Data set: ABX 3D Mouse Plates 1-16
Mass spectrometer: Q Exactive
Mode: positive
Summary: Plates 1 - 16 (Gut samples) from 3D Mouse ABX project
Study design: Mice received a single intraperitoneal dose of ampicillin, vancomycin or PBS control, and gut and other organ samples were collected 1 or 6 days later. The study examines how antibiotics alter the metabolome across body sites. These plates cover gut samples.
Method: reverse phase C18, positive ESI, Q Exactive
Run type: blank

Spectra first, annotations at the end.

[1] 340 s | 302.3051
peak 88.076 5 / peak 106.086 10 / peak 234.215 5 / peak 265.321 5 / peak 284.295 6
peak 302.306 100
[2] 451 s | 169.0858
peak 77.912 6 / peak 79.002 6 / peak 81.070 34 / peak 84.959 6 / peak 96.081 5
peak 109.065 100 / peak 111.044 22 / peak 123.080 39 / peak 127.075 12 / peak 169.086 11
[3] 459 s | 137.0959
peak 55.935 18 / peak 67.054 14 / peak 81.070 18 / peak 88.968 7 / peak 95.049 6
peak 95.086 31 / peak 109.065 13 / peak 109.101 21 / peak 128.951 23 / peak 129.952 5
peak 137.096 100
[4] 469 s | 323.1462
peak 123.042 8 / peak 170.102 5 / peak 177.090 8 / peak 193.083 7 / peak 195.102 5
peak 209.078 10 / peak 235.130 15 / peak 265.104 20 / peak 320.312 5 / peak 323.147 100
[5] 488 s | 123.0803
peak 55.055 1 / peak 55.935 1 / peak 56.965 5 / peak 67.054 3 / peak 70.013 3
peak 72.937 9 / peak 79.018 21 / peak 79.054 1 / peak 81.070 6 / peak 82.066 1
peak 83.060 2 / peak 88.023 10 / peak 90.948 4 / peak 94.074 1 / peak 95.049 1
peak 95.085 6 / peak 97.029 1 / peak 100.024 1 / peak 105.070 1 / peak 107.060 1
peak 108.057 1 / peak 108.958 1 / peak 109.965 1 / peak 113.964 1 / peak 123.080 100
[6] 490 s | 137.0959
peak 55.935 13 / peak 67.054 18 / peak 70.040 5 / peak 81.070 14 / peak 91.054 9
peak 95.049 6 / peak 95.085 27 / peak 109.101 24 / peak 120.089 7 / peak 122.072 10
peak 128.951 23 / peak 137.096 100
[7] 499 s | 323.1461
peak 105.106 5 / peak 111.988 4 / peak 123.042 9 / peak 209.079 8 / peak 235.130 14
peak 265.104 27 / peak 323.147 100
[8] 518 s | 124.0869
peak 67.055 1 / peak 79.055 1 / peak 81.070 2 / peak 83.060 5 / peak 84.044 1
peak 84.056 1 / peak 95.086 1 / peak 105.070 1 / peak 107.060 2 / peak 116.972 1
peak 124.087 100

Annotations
1 (302.3051): C18H40NO2+; most likely C18H39NO2 as [M+H]+. No structure assigned. Estimated probability 0.91.
Chance of each structure: 2,2'-(Tetradecylimino)diethanol, CCCCCCCCCCCCCCN(CCO)CCO as [M+H]+: 0.42 | stearic acid, CCCCCCCCCCCCCCCCCC(=O)O as [M+NH4]+: 0.17 | something else: 0.41
Annotated peaks: m/z 88.076 C4H10NO+ | m/z 106.086 C4H12NO2+ | m/z 284.295 C18H38NO+ (H2O lost) | m/z 302.306 C18H40NO2+ (precursor)
2 (169.0858): C9H13O3+; most likely C9H12O3 as [M+H]+. No structure assigned.
Chance of each structure for C9H12O3 [M+H]+: 3-methyl-2-(3-oxobutyl)-2H-furan-5-one, CC(=O)CCC1OC(=O)C=C1C: 0.18 | 3,5-dimethyl-5-(2-oxopropyl)furan-2-one, CC(=O)CC1(C)C=C(C)C(=O)O1: 0.14 | CC(=O)CCC1=C(C)COC1=O (in silico): 0.07 | CC(=O)CC1OC(=O)C(C)=C1C (in silico): 0.03 | something else: 0.58
Annotated peaks: m/z 81.070 C6H9+ (C3H4O3 lost) | m/z 109.065 C7H9O+ (C2H4O2 lost) | m/z 111.044 C6H7O2+ (C3H6O lost) | m/z 123.080 C8H11O+ (CH2O2 lost) | m/z 127.075 C7H11O2+ (C2H2O lost) | m/z 169.086 C9H13O3+ (precursor)
3 (137.0959): The ion is C9H13O+. Estimated probability 1.00.
Annotated peaks: m/z 67.054 C5H7+ (C4H6O lost) | m/z 81.070 C6H9+ (C3H4O lost) | m/z 95.049 C6H7O+ (C3H6 lost) | m/z 95.086 C7H11+ (C2H2O lost) | m/z 109.065 C7H9O+ (C2H4 lost) | m/z 109.101 C8H13+ (CO lost) | m/z 137.096 C9H13O+ (precursor)
4 (323.1462): C15H24NaO6+; most likely C15H24O6 as [M+Na]+. No structure assigned. Estimated probability 0.94.
Annotated peaks: m/z 123.042 C5H8NaO2+ | m/z 177.090 C9H14NaO2+ | m/z 193.083 C9H14NaO3+ | m/z 195.102 C11H15O3+ | m/z 209.078 C9H14NaO4+ | m/z 235.130 C12H20NaO3+ (C3H4O3 lost) | m/z 265.104 C12H18NaO5+ (C3H6O lost) | m/z 323.147 C15H24NaO6+ (precursor)
5 (123.0803): C8H11O+; most likely C8H10O as [M+H]+. No structure assigned.
Annotated peaks: m/z 67.054 C5H7+ (C3H4O lost) | m/z 79.018 C5H3O+ (C3H8 lost) | m/z 79.054 C6H7+ (C2H4O lost) | m/z 81.070 C6H9+ (C2H2O lost) | m/z 95.085 C7H11+ (CO lost) | m/z 123.080 C8H11O+ (precursor)
6 (137.0959): The ion is C9H13O+. Estimated probability 1.00.
Annotated peaks: m/z 67.054 C5H7+ (C4H6O lost) | m/z 81.070 C6H9+ (C3H4O lost) | m/z 91.054 C7H7+ (C2H6O lost) | m/z 95.049 C6H7O+ (C3H6 lost) | m/z 95.085 C7H11+ (C2H2O lost) | m/z 109.101 C8H13+ (CO lost) | m/z 122.072 C8H10O+• | m/z 137.096 C9H13O+ (precursor)
7 (323.1461): C15H24NaO6+; most likely C15H24O6 as [M+Na]+. No structure assigned.
Annotated peaks: m/z 123.042 C5H8NaO2+ | m/z 209.079 C9H14NaO4+ | m/z 235.130 C12H20NaO3+ (C3H4O3 lost) | m/z 265.104 C12H18NaO5+ (C3H6O lost) | m/z 323.147 C15H24NaO6+ (precursor)
8 (124.0869): The ion is C6H10N3+. Class: Diazines.
Annotated peaks: m/z 67.055 C5H7+ (CH3N3 lost) | m/z 83.060 C4H7N2+ (C2H3N lost) | m/z 84.056 C3H6N3+ (C3H4 lost) | m/z 107.060 C6H7N2+ (NH3 lost) | m/z 124.087 C6H10N3+ (precursor)
